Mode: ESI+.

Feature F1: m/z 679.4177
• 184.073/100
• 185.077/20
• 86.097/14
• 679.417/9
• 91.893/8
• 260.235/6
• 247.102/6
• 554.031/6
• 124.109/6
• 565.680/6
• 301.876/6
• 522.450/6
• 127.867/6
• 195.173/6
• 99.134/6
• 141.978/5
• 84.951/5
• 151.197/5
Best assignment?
Unknown. Observed at 6.4 min.

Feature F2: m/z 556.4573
• 198.149/100 C11H20NO2+
• 123.117/24 C9H15+
• 81.070/18 C6H9+
• 355.286/18 C21H39O4+
• 369.265/18 C21H37O5+
• 397.296/16 C23H41O5+
• 95.086/14 C7H11+
• 153.091/13 C9H13O2+
• 272.186/11 C14H26NO4+
• 57.070/11 C4H9+
• 170.154/11 C10H20NO+
• 199.152/10
• 135.080/9 C9H11O+
• 133.086/7
• 72.045/7 C3H6NO+
• 125.096/7 C8H13O+
• 71.086/7 C5H11+
• 107.086/7 C8H11+
• 341.305/6 C21H41O3+
• 89.060/6
• 216.160/6 C11H22NO3+
• 67.055/5 C5H7+
Which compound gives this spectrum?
Tentative composition C32H62NO6+. Observed at 7.5 min.

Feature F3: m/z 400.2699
• 365.233/100 C21H33O5+
• 366.236/26
• 121.101/23 C9H13+
• 291.196/20 C18H27O3+
• 135.117/19 C10H15+
• 81.070/17 C6H9+
• 95.086/16 C7H11+
• 93.070/14 C7H9+
• 383.243/14 C21H35O6+
• 273.185/13 C18H25O2+
• 107.086/13 C8H11+
• 67.055/12 C5H7+
• 263.201/9 C17H27O2+
• 145.101/9 C11H13+
• 149.133/8 C11H17+
• 227.180/8
• 131.086/8 C10H11+
• 119.086/7 C9H11+
• 109.101/7 C8H13+
• 171.117/7 C13H15+
• 175.112/6 C12H15O+
• 79.055/6 C6H7+
Which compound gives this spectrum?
Ion C21H38NO6+, likely [M+NH4]+ of C21H34O6; structure open. Observed at 4.8 min.

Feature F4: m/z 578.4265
• 227.128/100 C12H19O4+
• 189.112/60 C9H17O4+
• 245.138/51 C12H21O5+
• 125.096/46 C8H13O+
• 97.101/34 C7H13+
• 81.070/29 C6H9+
• 83.086/22 C6H11+
• 67.055/21 C5H7+
• 95.086/21 C7H11+
• 228.131/16
• 109.101/16 C8H13+
• 55.055/15 C4H7+
• 245.226/14 C18H29+
• 355.286/13
• 107.086/13 C8H11+
• 171.102/12 C9H15O3+
• 69.070/12 C5H9+
• 263.238/11 C18H31O+
• 141.127/10 C9H17O+
• 123.117/9 C9H15+
• 155.144/9 C10H19O+
• 57.070/8 C4H9+
What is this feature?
Ion C30H60NO9+, likely [M+NH4]+ of C30H56O9; structure open. Likely class: Fatty Acyls. Observed at 5.3 min.

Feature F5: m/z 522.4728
• 57.070/100 C4H9+
• 71.086/91 C5H11+
• 85.101/77 C6H13+
• 59.050/64 C3H7O+
• 117.091/23 C6H13O2+
• 97.101/9 C7H13+
• 83.086/9 C6H11+
• 255.268/8 C17H35O+
• 313.311/8
• 69.070/6 C5H9+
• 72.089/5
• 127.148/5 C9H19+
• 115.076/5 C6H11O2+
• 264.022/5
• 364.687/5
• 81.070/5 C6H9+
• 380.400/5
• 77.076/5
• 305.219/5
• 95.086/4 C7H11+
• 116.932/4
• 195.929/4
Best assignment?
Ion C29H64NO6+, likely [M+NH4]+ of C29H60O6; structure open. Likely class: Organooxygen compounds. Observed at 7.7 min.
Candidates for C29H60O6 [M+NH4]+, with the chance of each: CCCCCCCCCCCCCCOCC(C)OCC(C)OCC(C)OCC(C)OCC(C)O (in silico) 15% | not listed 85%

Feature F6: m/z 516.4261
• 355.285/100 C21H39O4+
• 57.070/92 C4H9+
• 327.253/55 C19H35O4+
• 127.112/52 C8H15O+
• 356.288/26
• 109.101/22 C8H13+
• 71.086/15 C5H11+
• 95.086/15 C7H11+
• 81.070/14 C6H9+
• 67.055/13 C5H7+
• 155.143/11 C10H19O+
• 85.101/10 C6H13+
• 328.257/10
• 137.133/4
• 128.115/2
• 238.247/2
• 69.070/2
• 330.679/2
• 162.033/2
• 289.748/2
• 61.896/2
• 201.149/2
Identity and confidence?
Ion C29H58NO6+, likely [M+NH4]+ of C29H54O6; structure open. Likely class: Glycerolipids. Observed at 7.9 min.

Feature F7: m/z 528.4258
• 198.149/100 C11H20NO2+
• 313.274/29 C19H37O3+
• 199.152/14
• 170.154/14 C10H20NO+
• 272.186/13 C14H26NO4+
• 153.091/12 C9H13O2+
• 216.160/12 C11H22NO3+
• 135.080/10 C9H11O+
• 253.071/9
• 57.070/8 C4H9+
• 107.086/7 C8H11+
• 72.045/7 C3H6NO+
• 314.277/7
• 125.096/6 C8H13O+
• 71.086/5 C5H11+
• 109.101/4 C8H13+
• 510.415/4 C30H56NO5+
• 74.097/4
• 170.118/4
• 95.086/4
• 181.049/4
• 83.086/3
Annotation?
Ion C30H58NO6+, likely [M+H]+ of C30H57NO6; structure open. Likely class: Glycerolipids. Observed at 7.0 min.

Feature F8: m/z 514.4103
• 184.133/100 C10H18NO2+
• 139.075/41 C8H11O2+
• 313.274/36 C19H37O3+
• 123.080/31 C8H11O+
• 156.138/16 C9H18NO+
• 243.123/15 C12H19O5+
• 481.353/13
• 95.086/13 C7H11+
• 253.071/12
• 258.170/12 C13H24NO4+
• 81.070/12 C6H9+
• 181.050/12 C9H9O4+
• 185.137/11
• 151.075/11 C9H11O2+
• 187.096/10 C9H15O4+
• 111.080/10 C7H11O+
• 141.091/8 C8H13O2+
• 57.070/7 C4H9+
• 496.400/7 C29H54NO5+
• 202.144/7 C10H20NO3+
• 207.065/5 C11H11O4+
• 109.101/5 C8H13+
Annotation?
Ion C29H56NO6+, likely [M+H]+ of C29H55NO6; structure open. Likely class: Glycerolipids. Observed at 6.9 min.

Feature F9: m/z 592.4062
• 227.128/100 C12H19O4+
• 125.096/79 C8H13O+
• 109.101/79 C8H13+
• 97.101/74 C7H13+
• 189.112/69 C9H17O4+
• 399.238/66
• 67.055/58 C5H7+
• 81.070/31 C6H9+
• 171.101/27 C9H15O3+
• 83.086/24 C6H11+
• 107.085/19 C8H11+
• 173.117/19 C9H17O3+
• 69.070/18 C5H9+
• 55.055/17 C4H7+
• 245.139/15 C12H21O5+
• 95.086/15 C7H11+
• 155.107/15 C9H15O2+
• 135.080/14 C9H11O+
• 79.055/13 C6H7+
• 119.086/11 C9H11+
• 228.131/11
• 400.242/10
What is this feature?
Ion C30H58NO10+, likely [M+NH4]+ of C30H54O10; structure open. Observed at 6.4 min.

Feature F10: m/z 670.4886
• 170.118/100 C9H16NO2+
• 227.128/26 C12H19O4+
• 125.096/25 C8H13O+
• 107.086/23 C8H11+
• 97.101/21 C7H13+
• 135.081/16 C9H11O+
• 153.091/14 C9H13O2+
• 109.101/11 C8H13+
• 124.112/11 C8H14N+
• 152.107/10 C9H14NO+
• 171.121/10
• 95.085/9 C7H11+
• 67.055/9 C5H7+
• 142.123/9 C8H16NO+
• 83.086/9 C6H11+
• 57.070/8 C4H9+
• 81.070/8 C6H9+
• 184.134/8 C10H18NO2+
• 189.113/8 C9H17O4+
• 171.102/7 C9H15O3+
• 414.248/7 C21H36NO7+
• 71.086/7 C5H11+
Identity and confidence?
Ion C37H68NO9+, likely [M+H]+ of C37H67NO9; structure open. Likely class: Glycerolipids. Observed at 7.0 min.

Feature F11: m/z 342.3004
• 279.232/100 C18H31O2+
• 163.075/78
• 196.097/39
• 69.070/31 C5H9+
• 95.086/30 C7H11+
• 105.034/28 C7H5O+
• 153.128/23 C10H17O+
• 83.086/23 C6H11+
• 280.235/20
• 109.101/16 C8H13+
• 81.070/16 C6H9+
• 261.221/14 C18H29O+
• 150.055/13
• 123.117/12 C9H15+
• 303.239/11
• 251.004/10
• 80.948/10
• 268.022/10
• 245.977/9
• 193.915/9
• 137.132/9 C10H17+
• 89.060/9
What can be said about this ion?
Ion formula C20H40NO3+; adduct and structure open. Observed at 5.7 min.

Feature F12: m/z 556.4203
• 313.274/100 C19H37O3+
• 227.128/87 C12H19O4+
• 163.112/55 C11H15O+
• 283.154/41 C15H23O5+
• 135.117/35 C10H15+
• 521.384/28 C31H53O6+
• 95.086/22 C7H11+
• 314.277/19
• 71.086/17 C5H11+
• 57.070/15 C4H9+
• 145.101/14 C11H13+
• 522.388/13
• 181.122/11 C11H17O2+
• 81.070/11 C6H9+
• 83.086/9 C6H11+
• 228.132/9
• 85.101/8 C6H13+
• 209.117/8 C12H17O3+
• 284.157/7
• 67.055/7 C5H7+
• 93.070/6 C7H9+
• 109.101/6 C8H13+
Annotation?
Ion C31H58NO7+, likely [M+NH4]+ of C31H54O7; structure open. Likely class: Glycerolipids. Observed at 7.1 min.

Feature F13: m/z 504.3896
• 213.112/100 C11H17O4+
• 313.274/59 C19H37O3+
• 83.086/57 C6H11+
• 231.123/50 C11H19O5+
• 469.352/49 C27H49O6+
• 175.097/34 C8H15O4+
• 157.086/30 C8H13O3+
• 111.080/26 C7H11O+
• 57.070/26 C4H9+
• 470.356/17
• 95.086/14 C7H11+
• 314.277/13
• 327.253/13 C19H35O4+
• 71.086/12 C5H11+
• 214.115/12
• 55.055/12 C4H7+
• 81.070/11 C6H9+
• 69.070/10 C5H9+
• 109.101/8 C8H13+
• 85.101/8 C6H13+
• 97.101/8 C7H13+
• 139.075/8 C8H11O2+
Annotation?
Ion C27H54NO7+, likely [M+NH4]+ of C27H50O7; structure open. Likely class: Glycerolipids. Observed at 6.8 min.

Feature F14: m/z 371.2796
• 283.263/100 C18H35O2+
• 353.269/76 C21H37O4+
• 153.127/57 C10H17O+
• 183.138/54 C11H19O2+
• 95.086/53 C7H11+
• 81.070/52 C6H9+
• 69.070/49 C5H9+
• 279.232/47 C18H31O2+
• 109.101/35 C8H13+
• 135.117/34 C10H15+
• 83.086/31 C6H11+
• 67.055/31 C5H7+
• 121.101/29 C9H13+
• 93.070/28 C7H9+
• 90.977/24
• 107.085/23 C8H11+
• 57.070/23 C4H9+
• 79.054/19 C6H7+
• 261.221/18 C18H29O+
• 354.272/17
• 71.086/16 C5H11+
• 123.117/15 C9H15+
Annotation?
Ion formula C21H39O5+; adduct and structure open. Observed at 5.3 min.

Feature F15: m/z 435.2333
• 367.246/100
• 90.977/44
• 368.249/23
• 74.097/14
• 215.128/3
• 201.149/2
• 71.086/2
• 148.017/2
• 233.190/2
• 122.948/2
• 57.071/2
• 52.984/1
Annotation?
Unassigned. Observed at 6.2 min.

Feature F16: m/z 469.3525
• 83.086/100 C6H11+
• 175.097/60 C8H15O4+
• 469.353/45 C27H49O6+ precursor
• 111.080/44 C7H11O+
• 157.086/36 C8H13O3+
• 57.070/33 C4H9+
• 213.112/28 C11H17O4+
• 71.086/28 C5H11+
• 95.086/28 C7H11+
• 55.055/22 C4H7+
• 69.070/21 C5H9+
• 109.101/19 C8H13+
• 81.070/17 C6H9+
• 129.091/14 C7H13O2+
• 85.101/13 C6H13+
• 89.060/12
• 67.055/10 C5H7+
• 97.101/9 C7H13+
• 123.117/9 C9H15+
• 283.176/7
• 239.237/6 C16H31O+
• 121.065/6 C8H9O+
Annotation?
Tentative composition C27H49O6+. Co-elutes with F13, which gives this ion as a fragment: possibly formed in the source. Observed at 6.7 min.

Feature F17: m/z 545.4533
• 170.118/100 C9H16NO2+
• 482.384/34 C28H52NO5+
• 313.274/21 C19H37O3+
• 107.085/18 C8H11+
• 125.096/17 C8H13O+
• 153.091/16 C9H13O2+
• 109.101/16 C8H13+
• 67.055/15 C5H7+
• 135.081/14 C9H11O+
• 97.101/13 C7H13+
• 152.107/12 C9H14NO+
• 124.112/11 C8H14N+
• 483.387/11
• 83.086/9 C6H11+
• 244.154/9 C12H22NO4+
• 81.070/9 C6H9+
• 171.121/9
• 71.086/8 C5H11+
• 142.123/8 C8H16NO+
• 229.144/8 C12H21O4+
• 95.086/7 C7H11+
• 57.070/6 C4H9+
What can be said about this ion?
Ion C30H61N2O6+, likely [M+NH4]+ of C30H57NO6; structure open. Likely class: Glycerolipids. Observed at 6.6 min.
Candidates for C30H57NO6 [M+NH4]+, with the chance of each: CCCCCCCCCCCCCCCCCC(=O)OC(CO)COC(=O)CCCCCCCC(N)=O (in silico) 9% | CCCCCCCCCCCCCCCCCC(=O)OCC(CO)OC(=O)CCCCCCCC(N)=O (in silico) 6% | not listed 85%

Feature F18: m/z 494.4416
• 57.070/100 C4H9+
• 71.086/75 C5H11+
• 59.050/65 C3H7O+
• 85.101/58 C6H13+
• 117.091/12 C6H13O2+
• 89.060/8
• 285.278/6
• 99.117/5 C7H15+
• 58.074/4
• 227.237/4
• 69.070/4
• 86.105/3
• 72.089/3
• 57.034/3
• 97.101/3
• 113.132/2
• 83.086/2
• 101.096/2
• 111.117/2
• 133.086/2
• 60.053/1
• 87.044/1
Best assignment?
Ion C27H60NO6+, likely [M+NH4]+ of C27H56O6; structure open. Likely class: Organooxygen compounds. Observed at 7.2 min.
Candidates for C27H56O6 [M+NH4]+, with the chance of each: CCCCCCCCCCCCOCC(C)OCC(C)OCC(C)OCC(C)OCC(C)O (in silico) 19% | CCCCCCCCCCCCOC(C)COC(C)COC(C)COC(C)COC(C)CO 12% | not listed 69%

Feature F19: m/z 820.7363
• 95.086/100 C7H11+
• 81.070/84 C6H9+
• 521.457/69 C33H61O4+
• 57.070/62 C4H9+
• 109.101/60 C8H13+
• 523.472/57 C33H63O4+
• 83.086/47 C6H11+
• 67.055/43 C5H7+
• 71.086/41 C5H11+
• 69.070/39 C5H9+
• 97.101/34 C7H13+
• 85.101/32 C6H13+
• 123.117/29 C9H15+
• 522.460/28
• 121.101/19 C9H13+
• 547.473/18 C35H63O4+
• 55.055/17 C4H7+
• 135.117/16 C10H15+
• 524.476/16
• 93.070/15 C7H9+
• 107.086/14 C8H11+
• 548.475/13
Annotation?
Ion C51H98NO6+, likely [M+NH4]+ of C51H94O6; structure open. Likely class: Glycerolipids. Observed at 7.9 min.

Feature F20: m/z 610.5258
• 57.070/100 C4H9+
• 71.086/71 C5H11+
• 59.050/70 C3H7O+
• 85.101/54 C6H13+
• 117.091/18 C6H13O2+
• 285.279/15 C18H37O2+
• 89.060/13
• 99.117/12 C7H15+
• 227.237/11 C15H31O+
• 57.034/6 C3H5O+
• 97.101/6 C7H13+
• 113.133/5 C8H17+
• 169.018/4
• 286.283/4
• 60.053/4
• 297.714/3
• 111.117/3
• 220.757/3
• 250.764/3
• 131.107/3
• 102.058/3
• 224.001/3
Annotation?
Ion C33H72NO8+, likely [M+NH4]+ of C33H68O8; structure open. Likely class: Organooxygen compounds. Observed at 7.5 min.
Candidates for C33H68O8 [M+NH4]+, with the chance of each: CCCCCCCCCCCCOCC(C)OCC(C)OCC(C)OCC(C)OCC(C)OCC(C)OCC(C)O (in silico) 13% | CCCCCCCCCCCCOC(C)COC(C)COC(C)COC(C)COC(C)COC(C)COC(C)CO (in silico) 4% | not listed 83%

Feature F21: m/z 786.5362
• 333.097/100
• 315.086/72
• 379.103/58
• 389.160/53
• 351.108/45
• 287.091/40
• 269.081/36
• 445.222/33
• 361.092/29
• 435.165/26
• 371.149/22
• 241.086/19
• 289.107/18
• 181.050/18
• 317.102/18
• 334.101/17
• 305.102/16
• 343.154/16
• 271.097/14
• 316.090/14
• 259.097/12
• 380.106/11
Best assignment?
No annotation. Observed at 7.5 min.

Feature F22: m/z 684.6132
• 95.086/100 C7H11+
• 57.070/79 C4H9+
• 71.086/68 C5H11+
• 81.070/56 C6H9+
• 467.410/56 C29H55O4+
• 184.133/54 C10H18NO2+
• 439.379/49 C27H51O4+
• 227.128/46 C12H19O4+
• 109.101/45 C8H13+
• 85.101/39 C6H13+
• 83.086/32 C6H11+
• 67.055/29 C5H7+
• 411.347/29 C25H47O4+
• 198.149/29 C11H20NO2+
• 97.101/23 C7H13+
• 123.080/20 C8H11O+
• 413.217/19
• 69.070/18 C5H9+
• 468.414/18
• 495.440/14 C31H59O4+
• 125.096/14 C8H13O+
• 141.091/13 C8H13O2+
Annotation?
Ion formula C41H82NO6+; adduct and structure open. Likely class: Glycerolipids. Observed at 7.2 min.

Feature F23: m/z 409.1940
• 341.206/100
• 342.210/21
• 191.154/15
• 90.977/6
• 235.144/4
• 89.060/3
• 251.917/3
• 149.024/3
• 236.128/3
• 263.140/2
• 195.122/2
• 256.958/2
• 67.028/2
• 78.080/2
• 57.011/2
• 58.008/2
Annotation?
Not annotated. Observed at 5.7 min.

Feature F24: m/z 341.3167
• 86.060/100 C4H8NO+
• 103.087/62 C4H11N2O+
• 85.076/39 C4H9N2+
• 281.295/20 C18H37N2+
• 282.280/17 C18H36NO+
• 341.316/14 C20H41N2O2+ precursor
• 60.045/11 C2H6NO+
• 90.977/10
• 163.075/8
• 105.034/7 C7H5O+
• 57.070/6 C4H9+
• 69.070/6 C5H9+
• 299.304/6
• 85.029/6 C4H5O2+
• 118.963/6
• 91.039/5
• 60.945/5
• 165.163/5 C12H21+
• 71.064/5
• 158.020/5
What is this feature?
Ion C20H41N2O2+, likely [M+H]+ of C20H40N2O2; structure open. Observed at 5.8 min.
Candidates for C20H40N2O2 [M+H]+, with the chance of each: CCCCCCCCCCCCCCCC(=O)NCCNC(C)=O (in silico) 20% | not listed 80%

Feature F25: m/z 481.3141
• 481.314/100 C25H46NaO7+ precursor
• 89.060/27
• 133.086/22
• 283.175/19 C12H27O7+
• 170.118/10
• 169.047/8 C6H10NaO4+
• 125.096/6 C8H13O+
• 313.275/5 C19H37O3+
• 107.086/4 C8H11+
• 363.833/4
• 114.093/4
• 347.225/4
• 241.772/4
What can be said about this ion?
Ion C25H46NaO7+, likely [M+Na]+ of C25H46O7; structure open. Another ion of the same compound would help confirm this. Observed at 6.5 min.

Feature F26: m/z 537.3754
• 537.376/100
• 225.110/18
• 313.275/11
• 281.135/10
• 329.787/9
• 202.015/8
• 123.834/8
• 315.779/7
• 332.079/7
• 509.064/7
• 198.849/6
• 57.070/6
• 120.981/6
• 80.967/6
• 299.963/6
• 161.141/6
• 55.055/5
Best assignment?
Unassigned. Observed at 7.0 min.

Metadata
Sample origin: Homo sapiens
Acquired on: Q Exactive
Study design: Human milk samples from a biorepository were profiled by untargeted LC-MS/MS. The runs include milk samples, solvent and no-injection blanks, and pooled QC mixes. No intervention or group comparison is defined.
Material: human milk
